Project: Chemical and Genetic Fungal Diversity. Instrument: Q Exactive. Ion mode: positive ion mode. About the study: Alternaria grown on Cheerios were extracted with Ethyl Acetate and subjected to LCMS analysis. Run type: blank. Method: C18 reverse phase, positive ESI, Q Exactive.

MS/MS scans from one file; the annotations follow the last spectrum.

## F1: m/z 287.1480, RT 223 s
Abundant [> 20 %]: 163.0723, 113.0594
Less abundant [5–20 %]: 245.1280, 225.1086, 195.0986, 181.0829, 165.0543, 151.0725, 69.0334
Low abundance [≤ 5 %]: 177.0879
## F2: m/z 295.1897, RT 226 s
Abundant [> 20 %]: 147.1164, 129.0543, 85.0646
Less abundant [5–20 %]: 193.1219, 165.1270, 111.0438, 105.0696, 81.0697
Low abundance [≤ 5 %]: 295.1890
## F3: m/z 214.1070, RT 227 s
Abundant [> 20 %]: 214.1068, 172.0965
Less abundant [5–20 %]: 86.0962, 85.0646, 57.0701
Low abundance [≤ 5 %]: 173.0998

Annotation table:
F1 (287.1480): Composition C14H23O6+; not identified further. Another ion of the same compound would help confirm this.
F2 (295.1897): Assigned ions: 147.1164 C11H15+, 129.0543 C6H9O3+, 85.0646 C5H9O+. Ion C17H27O4+, likely [M+H]+ of C17H26O4; structure open. Confidence 0.84.
F3 (214.1070): Composition C10H16NO4+; not identified further. Confidence 1.00.
